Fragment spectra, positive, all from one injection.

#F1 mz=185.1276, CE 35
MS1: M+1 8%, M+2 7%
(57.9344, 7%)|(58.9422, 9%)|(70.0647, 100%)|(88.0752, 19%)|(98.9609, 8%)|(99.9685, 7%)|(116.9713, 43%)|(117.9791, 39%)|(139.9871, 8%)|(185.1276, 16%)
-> Likely formula C9H16N2O2 ([M+H]+, ion C9H17N2O2+). Class: Carboxylic acids and derivatives. Estimated probability 0.95. tR 7.7 min.
Chance of each structure for C9H16N2O2 [M+H]+: morpholin-4-yl(pyrrolidin-2-yl)methanone, O=C(C1CCCN1)N1CCOCC1, p=0.28; other, p=0.72
Fragment ions: 70.0647 C4H8N+; 88.0752 C4H10NO+; 185.1276 precursor

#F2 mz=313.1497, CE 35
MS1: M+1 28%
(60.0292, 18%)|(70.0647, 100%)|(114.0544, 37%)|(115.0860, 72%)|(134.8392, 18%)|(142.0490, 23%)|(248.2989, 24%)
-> Likely formula C13H20N4O5 ([M+H]+, ion C13H21N4O5+). Class: Carboxylic acids and derivatives. Estimated probability 0.95. tR 7.7 min.
Chance of each structure for C13H20N4O5 [M+H]+: NC(=O)C1CCCN1C(=O)CNC(=O)C1CC(O)CN1C=O (in silico), p=0.20; other, p=0.80
Fragment ions: 70.0647 C4H8N+; 114.0544 C5H8NO2+; 115.0860 C5H11N2O+; 142.0490 C6H8NO3+

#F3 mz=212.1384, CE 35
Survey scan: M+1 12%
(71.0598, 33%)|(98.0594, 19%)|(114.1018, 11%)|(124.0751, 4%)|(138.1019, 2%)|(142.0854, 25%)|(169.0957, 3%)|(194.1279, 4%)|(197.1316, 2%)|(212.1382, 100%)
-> Ion formula C10H18N3O2+; adduct and structure open. Estimated probability 1.00. tR 7.9 min.
Fragment ions: 71.0598 C3H7N2+; 98.0594 C5H8NO+; 114.1018 C5H12N3+; 124.0751 C7H10NO+; 138.1019 C7H12N3+; 142.0854 C7H12NO2+; 169.0957 C8H13N2O2+; 194.1279 C10H16N3O+; 212.1382 precursor

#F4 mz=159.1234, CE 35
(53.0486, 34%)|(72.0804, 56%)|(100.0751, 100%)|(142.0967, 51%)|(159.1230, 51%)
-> Likely formula C6H14N4O ([M+H]+, ion C6H15N4O+). Estimated probability 0.96. tR 7.5 min.
Chance of each structure for C6H14N4O [M+H]+: 2-[(4S)-4-amino-5-oxopentyl]guanidine, N=C(N)NCCCC(N)C=O, p=0.08; N-[4-(diaminomethylideneamino)butyl]formamide, N=C(N)NCCCCNC=O (in silico), p=0.03; other, p=0.89
Fragment ions: 72.0804 C4H10N+; 100.0751 C5H10NO+; 142.0967 C6H12N3O+; 159.1230 precursor

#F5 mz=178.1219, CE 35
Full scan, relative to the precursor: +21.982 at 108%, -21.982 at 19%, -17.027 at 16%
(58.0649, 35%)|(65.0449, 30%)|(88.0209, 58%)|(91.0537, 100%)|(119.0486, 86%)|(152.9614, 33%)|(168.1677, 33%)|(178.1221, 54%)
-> Ion formula C11H16NO+; adduct and structure open. Estimated probability 1.00. tR 7.9 min.
Chance of each structure for C11H16NO [M]+: trimethyl(phenacyl)azanium, C[N+](C)(C)CC(=O)c1ccccc1, p=0.31; other, p=0.69
Fragment ions: 58.0649 C3H8N+; 91.0537 C7H7+; 119.0486 C8H7O+; 178.1221 precursor

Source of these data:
Organism: Homo sapiens
Acquired on: Obitrap ID-X Tribrid
Run details: clinical group: deceased body donor; material: tibial bone; method: HILIC, positive ESI, metabolomics; decomposition stage: Skeletonised; time: 219 days post-mortem
Data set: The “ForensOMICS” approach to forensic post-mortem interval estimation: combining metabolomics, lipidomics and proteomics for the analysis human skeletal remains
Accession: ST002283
